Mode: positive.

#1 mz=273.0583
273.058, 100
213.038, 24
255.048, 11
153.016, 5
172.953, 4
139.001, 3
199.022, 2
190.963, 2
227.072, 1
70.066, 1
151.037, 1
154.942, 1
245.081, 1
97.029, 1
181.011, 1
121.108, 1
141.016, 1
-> C9H14NaO8+; most likely C9H14O8 as [M+Na]+. No structure assigned. Estimated probability 0.96. RT 287 s.
Possible structures for C9H14O8 [M+Na]+ (probability): O=C1OC(C(O)CO)C(OCC(O)CO)=C1O 0.11; none of these 0.89
Peaks: m/z 273.058 C9H14NaO8+ precursor; m/z 255.048 C9H12NaO7+; m/z 213.038 C7H10NaO6+; m/z 199.022 C6H8NaO6+; m/z 153.016 C5H6NaO4+; m/z 139.001 C4H4NaO4+

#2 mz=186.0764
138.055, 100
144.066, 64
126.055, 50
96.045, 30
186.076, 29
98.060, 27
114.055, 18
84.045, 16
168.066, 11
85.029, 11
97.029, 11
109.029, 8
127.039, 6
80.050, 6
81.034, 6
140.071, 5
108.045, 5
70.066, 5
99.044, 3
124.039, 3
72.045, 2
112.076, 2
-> The ion is C8H12NO4+. Estimated probability 1.00. RT 288 s.
Possible structures (probability): N-acetylglucosamine, CC(=O)NC1C(O)OC(CO)C(O)C1O as [M+H-2H2O]+ 0.30; N-Acetyl-D-Mannosamine, CC(=O)NC(C=O)C(O)C(O)C(O)CO as [M+H-2H2O]+ 0.13; CC(=O)NC1C2OCC(O2)C(O)C1O as [M+H-H2O]+ 0.09; 2-Acetamidoglucal, CC(=O)NC1=COC(CO)C(O)C1O as [M+H-H2O]+ 0.08; CC(=O)NC1=CC(O)C(CO)OC1O as [M+H-H2O]+ 0.06; none of these 0.34
Peaks: m/z 186.076 C8H12NO4+ precursor; m/z 168.066 C8H10NO3+; m/z 144.066 C6H10NO3+; m/z 140.071 C7H10NO2+; m/z 138.055 C7H8NO2+; m/z 127.039 C6H7O3+; m/z 126.055 C6H8NO2+; m/z 114.055 C5H8NO2+; m/z 109.029 C6H5O2+; m/z 108.045 C6H6NO+; m/z 98.060 C5H8NO+; m/z 97.029 C5H5O2+; m/z 96.045 C5H6NO+; m/z 85.029 C4H5O2+; m/z 84.045 C4H6NO+; m/z 81.034 C5H5O+; m/z 80.050 C5H6N+; m/z 70.066 C4H8N+

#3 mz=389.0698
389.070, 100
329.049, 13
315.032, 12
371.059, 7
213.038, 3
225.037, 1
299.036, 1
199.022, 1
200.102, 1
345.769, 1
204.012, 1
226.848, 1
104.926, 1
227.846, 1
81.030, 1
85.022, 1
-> C13H18NaO12+; most likely C13H18O12 as [M+Na]+. No structure assigned. Estimated probability 0.72. RT 289 s.
Peaks: m/z 389.070 C13H18NaO12+ precursor; m/z 371.059 C13H16NaO11+; m/z 329.049 C11H14NaO10+; m/z 315.032 C10H12NaO10+; m/z 299.036 C10H12NaO9+; m/z 225.037 C8H10NaO6+; m/z 213.038 C7H10NaO6+; m/z 199.022 C6H8NaO6+

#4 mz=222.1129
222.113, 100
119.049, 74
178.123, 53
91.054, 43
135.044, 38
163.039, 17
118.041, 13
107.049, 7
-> The ion is C12H16NO3+. Estimated probability 1.00. RT 289 s.
Peaks: m/z 222.113 C12H16NO3+ precursor; m/z 178.123 C11H16NO+; m/z 163.039 C9H7O3+; m/z 135.044 C8H7O2+; m/z 119.049 C8H7O+; m/z 118.041 C8H6O+•; m/z 107.049 C7H7O+; m/z 91.054 C7H7+

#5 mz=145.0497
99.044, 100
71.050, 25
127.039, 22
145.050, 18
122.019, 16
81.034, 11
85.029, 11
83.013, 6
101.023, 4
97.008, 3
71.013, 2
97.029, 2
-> The ion is C6H9O4+. Estimated probability 1.00. RT 290 s.
Peaks: m/z 145.050 C6H9O4+ precursor; m/z 127.039 C6H7O3+; m/z 99.044 C5H7O2+; m/z 85.029 C4H5O2+; m/z 83.013 C4H3O2+; m/z 81.034 C5H5O+; m/z 71.050 C4H7O+

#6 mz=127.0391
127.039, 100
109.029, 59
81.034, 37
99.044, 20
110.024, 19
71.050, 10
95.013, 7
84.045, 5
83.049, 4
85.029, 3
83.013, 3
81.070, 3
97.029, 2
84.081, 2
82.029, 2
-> The ion is C6H7O3+. Estimated probability 1.00. RT 290 s.
Peaks: m/z 127.039 C6H7O3+ precursor; m/z 109.029 C6H5O2+; m/z 99.044 C5H7O2+; m/z 95.013 C5H3O2+; m/z 85.029 C4H5O2+; m/z 83.049 C5H7O+; m/z 83.013 C4H3O2+; m/z 81.034 C5H5O+; m/z 71.050 C4H7O+

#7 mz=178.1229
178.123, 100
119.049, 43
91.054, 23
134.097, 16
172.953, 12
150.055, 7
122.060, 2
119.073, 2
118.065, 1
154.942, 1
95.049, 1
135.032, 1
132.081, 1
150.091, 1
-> The ion is C11H16NO+. Estimated probability 1.00. RT 292 s.
Possible structures for C11H16NO [M]+ (probability): (2-formylphenyl)methyl-trimethylazanium, C[N+](C)(C)Cc1ccccc1C=O 0.25; [(E)-2-(4-hydroxyphenyl)ethenyl]-trimethylazanium, C[N+](C)(C)C=Cc1ccc(O)cc1 0.06; trimethyl(phenacyl)azanium, C[N+](C)(C)CC(=O)c1ccccc1 0.05; trimethyl-(4-methylbenzoyl)azanium, Cc1ccc(C(=O)[N+](C)(C)C)cc1 0.04; none of these 0.60
Peaks: m/z 178.123 C11H16NO+ precursor; m/z 134.097 C9H12N+; m/z 122.060 C7H8NO+; m/z 119.049 C8H7O+; m/z 91.054 C7H7+

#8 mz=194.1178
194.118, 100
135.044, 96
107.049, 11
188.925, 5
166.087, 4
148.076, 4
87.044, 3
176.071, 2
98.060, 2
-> The ion is C11H16NO2+. Estimated probability 0.99. RT 292 s.
Peaks: m/z 194.118 C11H16NO2+ precursor; m/z 166.087 C9H12NO2+; m/z 135.044 C8H7O2+; m/z 107.049 C7H7O+

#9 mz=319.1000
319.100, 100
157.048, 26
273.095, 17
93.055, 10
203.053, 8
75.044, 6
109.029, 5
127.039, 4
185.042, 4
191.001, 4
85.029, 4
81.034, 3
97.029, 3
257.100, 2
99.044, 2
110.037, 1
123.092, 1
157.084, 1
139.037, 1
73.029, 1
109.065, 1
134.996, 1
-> C11H20NaO9+; most likely C11H20O9 as [M+Na]+. No structure assigned. Estimated probability 0.99. RT 294 s.
Peaks: m/z 319.100 C11H20NaO9+ precursor; m/z 273.095 C10H18NaO7+; m/z 257.100 C10H18NaO6+; m/z 203.053 C6H12NaO6+; m/z 185.042 C6H10NaO5+; m/z 157.084 C6H14NaO3+; m/z 157.048 C5H10NaO4+; m/z 127.039 C6H7O3+; m/z 109.029 C6H5O2+; m/z 99.044 C5H7O2+; m/z 97.029 C5H5O2+; m/z 93.055 C3H9O3+; m/z 85.029 C4H5O2+; m/z 81.034 C5H5O+; m/z 75.044 C3H7O2+

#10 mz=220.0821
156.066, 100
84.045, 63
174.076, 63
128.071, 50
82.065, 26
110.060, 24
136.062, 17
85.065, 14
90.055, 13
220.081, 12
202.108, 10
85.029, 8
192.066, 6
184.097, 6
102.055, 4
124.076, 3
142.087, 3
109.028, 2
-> C8H14NO6+; most likely C8H13NO6 as [M+H]+. No structure assigned. Estimated probability 1.00. RT 296 s.
Possible structures for C8H13NO6 [M+H]+ (probability): 2-(1-carboxyethylamino)pentanedioic acid, CC(NC(CCC(=O)O)C(=O)O)C(=O)O 0.38; 2-(1-carboxypropylamino)butanedioic acid, CCC(NC(CC(=O)O)C(=O)O)C(=O)O 0.05; none of these 0.57
Peaks: m/z 220.081 C8H14NO6+ precursor; m/z 174.076 C7H12NO4+; m/z 156.066 C7H10NO3+; m/z 128.071 C6H10NO2+; m/z 110.060 C6H8NO+; m/z 90.055 C3H8NO2+; m/z 85.065 C5H9O+; m/z 85.029 C4H5O2+; m/z 84.045 C4H6NO+; m/z 82.065 C5H8N+

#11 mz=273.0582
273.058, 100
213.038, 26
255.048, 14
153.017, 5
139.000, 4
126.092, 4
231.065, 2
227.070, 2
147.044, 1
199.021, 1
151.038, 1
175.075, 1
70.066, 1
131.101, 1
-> C9H14NaO8+; most likely C9H14O8 as [M+Na]+. No structure assigned. Estimated probability 0.96. RT 296 s.
Possible structures for C9H14O8 [M+Na]+ (probability): O=C1OC(C(O)CO)C(OCC(O)CO)=C1O 0.11; none of these 0.89
Peaks: m/z 273.058 C9H14NaO8+ precursor; m/z 255.048 C9H12NaO7+; m/z 213.038 C7H10NaO6+; m/z 199.021 C6H8NaO6+; m/z 153.017 C5H6NaO4+; m/z 151.038 C8H7O3+; m/z 147.044 C9H7O2+; m/z 139.000 C4H4NaO4+

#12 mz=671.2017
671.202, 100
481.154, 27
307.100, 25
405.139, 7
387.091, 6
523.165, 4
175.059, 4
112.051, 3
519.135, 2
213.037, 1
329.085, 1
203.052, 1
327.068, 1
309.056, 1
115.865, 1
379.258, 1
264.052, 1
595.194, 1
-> C24H40NaO20+; most likely C24H40O20 as [M+Na]+. No structure assigned. Estimated probability 0.97. RT 298 s.
Peaks: m/z 671.202 C24H40NaO20+ precursor; m/z 387.091 C14H20NaO11+; m/z 329.085 C12H18NaO9+; m/z 307.100 C10H20NaO9+; m/z 213.037 C7H10NaO6+; m/z 175.059 C5H12NaO5+

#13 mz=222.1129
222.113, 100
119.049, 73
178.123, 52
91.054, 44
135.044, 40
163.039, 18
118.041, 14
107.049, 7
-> The ion is C12H16NO3+. Estimated probability 1.00. RT 298 s.
Peaks: m/z 222.113 C12H16NO3+ precursor; m/z 178.123 C11H16NO+; m/z 163.039 C9H7O3+; m/z 135.044 C8H7O2+; m/z 119.049 C8H7O+; m/z 118.041 C8H6O+•; m/z 107.049 C7H7O+; m/z 91.054 C7H7+

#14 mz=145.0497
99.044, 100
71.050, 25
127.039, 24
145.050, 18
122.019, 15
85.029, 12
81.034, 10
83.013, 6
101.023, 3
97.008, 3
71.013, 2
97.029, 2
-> The ion is C6H9O4+. Estimated probability 1.00. RT 299 s.
Peaks: m/z 145.050 C6H9O4+ precursor; m/z 127.039 C6H7O3+; m/z 99.044 C5H7O2+; m/z 85.029 C4H5O2+; m/z 83.013 C4H3O2+; m/z 81.034 C5H5O+; m/z 71.050 C4H7O+

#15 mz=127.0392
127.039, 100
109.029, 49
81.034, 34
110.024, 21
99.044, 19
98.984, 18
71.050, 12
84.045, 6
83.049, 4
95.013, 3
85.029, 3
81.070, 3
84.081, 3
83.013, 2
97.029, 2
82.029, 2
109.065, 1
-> The ion is C6H7O3+. Possibly formed in the source. Estimated probability 1.00. RT 299 s.
Peaks: m/z 127.039 C6H7O3+ precursor; m/z 109.029 C6H5O2+; m/z 99.044 C5H7O2+; m/z 97.029 C5H5O2+; m/z 95.013 C5H3O2+; m/z 85.029 C4H5O2+; m/z 83.049 C5H7O+; m/z 83.013 C4H3O2+; m/z 81.034 C5H5O+; m/z 71.050 C4H7O+

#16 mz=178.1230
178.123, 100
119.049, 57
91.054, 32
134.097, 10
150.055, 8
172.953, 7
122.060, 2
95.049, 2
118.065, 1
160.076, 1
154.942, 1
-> The ion is C11H16NO+. Estimated probability 1.00. RT 301 s.
Peaks: m/z 178.123 C11H16NO+ precursor; m/z 134.097 C9H12N+; m/z 119.049 C8H7O+; m/z 91.054 C7H7+

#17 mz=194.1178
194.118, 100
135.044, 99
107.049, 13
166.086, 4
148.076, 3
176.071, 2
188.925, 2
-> The ion is C11H16NO2+. Estimated probability 0.99. RT 301 s.
Peaks: m/z 194.118 C11H16NO2+ precursor; m/z 135.044 C8H7O2+; m/z 107.049 C7H7O+

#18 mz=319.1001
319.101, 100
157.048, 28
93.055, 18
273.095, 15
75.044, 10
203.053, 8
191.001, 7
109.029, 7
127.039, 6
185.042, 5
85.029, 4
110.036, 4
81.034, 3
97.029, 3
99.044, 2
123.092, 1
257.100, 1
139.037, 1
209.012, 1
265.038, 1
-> C11H20NaO9+; most likely C11H20O9 as [M+Na]+. No structure assigned. Estimated probability 0.99. RT 303 s.
Peaks: m/z 319.101 C11H20NaO9+ precursor; m/z 273.095 C10H18NaO7+; m/z 203.053 C6H12NaO6+; m/z 185.042 C6H10NaO5+; m/z 157.048 C5H10NaO4+; m/z 127.039 C6H7O3+; m/z 110.036 C6H6O2+•; m/z 109.029 C6H5O2+; m/z 99.044 C5H7O2+; m/z 97.029 C5H5O2+; m/z 93.055 C3H9O3+; m/z 85.029 C4H5O2+; m/z 81.034 C5H5O+; m/z 75.044 C3H7O2+

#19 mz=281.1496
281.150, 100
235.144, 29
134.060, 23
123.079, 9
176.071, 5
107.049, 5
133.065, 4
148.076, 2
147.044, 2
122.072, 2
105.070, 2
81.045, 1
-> Best ion formula, uncertain: C14H21N2O4+. Class: Carboxylic acids and derivatives. Estimated probability 0.90. RT 303 s.
Possible structures for C14H20N2O4 [M+H]+ (probability): CCC(C)C(N=Cc1c(CO)cnc(C)c1O)C(=O)O 0.17; Val-Tyr, CC(C)C(N)C(=O)NC(Cc1ccc(O)cc1)C(=O)O 0.03; none of these 0.80
Peaks: m/z 281.150 C14H21N2O4+ precursor; m/z 235.144 C13H19N2O2+; m/z 176.071 C10H10NO2+; m/z 148.076 C9H10NO+; m/z 147.044 C9H7O2+; m/z 134.060 C8H8NO+; m/z 133.065 C9H9O+; m/z 107.049 C7H7O+; m/z 105.070 C8H9+

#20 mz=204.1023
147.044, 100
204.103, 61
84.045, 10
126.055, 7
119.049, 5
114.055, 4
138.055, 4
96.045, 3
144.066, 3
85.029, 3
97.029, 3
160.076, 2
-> The ion is C12H14NO2+. Estimated probability 0.99. RT 306 s.
Peaks: m/z 204.103 C12H14NO2+ precursor; m/z 147.044 C9H7O2+; m/z 126.055 C6H8NO2+; m/z 119.049 C8H7O+; m/z 84.045 C4H6NO+

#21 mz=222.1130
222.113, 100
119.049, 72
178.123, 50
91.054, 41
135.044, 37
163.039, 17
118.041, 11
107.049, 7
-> The ion is C12H16NO3+. Estimated probability 1.00. RT 307 s.
Peaks: m/z 222.113 C12H16NO3+ precursor; m/z 178.123 C11H16NO+; m/z 163.039 C9H7O3+; m/z 135.044 C8H7O2+; m/z 119.049 C8H7O+; m/z 118.041 C8H6O+•; m/z 107.049 C7H7O+; m/z 91.054 C7H7+

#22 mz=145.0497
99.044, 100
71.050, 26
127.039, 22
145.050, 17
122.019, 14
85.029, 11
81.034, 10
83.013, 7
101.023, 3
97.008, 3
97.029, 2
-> The ion is C6H9O4+. Estimated probability 1.00. RT 308 s.
Peaks: m/z 145.050 C6H9O4+ precursor; m/z 127.039 C6H7O3+; m/z 99.044 C5H7O2+; m/z 85.029 C4H5O2+; m/z 83.013 C4H3O2+; m/z 81.034 C5H5O+; m/z 71.050 C4H7O+

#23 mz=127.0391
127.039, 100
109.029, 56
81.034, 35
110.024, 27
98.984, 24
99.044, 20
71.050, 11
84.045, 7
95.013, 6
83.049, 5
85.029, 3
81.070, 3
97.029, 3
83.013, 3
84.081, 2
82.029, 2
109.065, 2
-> The ion is C6H7O3+. Possibly formed in the source. Estimated probability 1.00. RT 308 s.
Peaks: m/z 127.039 C6H7O3+ precursor; m/z 109.029 C6H5O2+; m/z 99.044 C5H7O2+; m/z 97.029 C5H5O2+; m/z 95.013 C5H3O2+; m/z 85.029 C4H5O2+; m/z 83.049 C5H7O+; m/z 83.013 C4H3O2+; m/z 81.034 C5H5O+; m/z 71.050 C4H7O+

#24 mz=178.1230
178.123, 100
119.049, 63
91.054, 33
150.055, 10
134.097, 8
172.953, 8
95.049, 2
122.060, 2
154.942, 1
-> The ion is C11H16NO+. Estimated probability 1.00. RT 309 s.
Peaks: m/z 178.123 C11H16NO+ precursor; m/z 134.097 C9H12N+; m/z 119.049 C8H7O+; m/z 91.054 C7H7+

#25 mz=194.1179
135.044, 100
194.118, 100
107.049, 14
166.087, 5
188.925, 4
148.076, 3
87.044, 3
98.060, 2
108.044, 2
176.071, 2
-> The ion is C11H16NO2+. Estimated probability 0.99. RT 311 s.
Peaks: m/z 194.118 C11H16NO2+ precursor; m/z 166.087 C9H12NO2+; m/z 135.044 C8H7O2+; m/z 107.049 C7H7O+

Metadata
Source given for the study: Solanum lycopersicum
Mass spectrometer: Q Exactive
Study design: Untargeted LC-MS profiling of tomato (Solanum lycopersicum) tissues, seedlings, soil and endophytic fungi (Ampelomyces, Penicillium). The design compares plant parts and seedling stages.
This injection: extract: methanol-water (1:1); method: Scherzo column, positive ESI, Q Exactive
Dataset: Tomato Endophyte Positive Mode
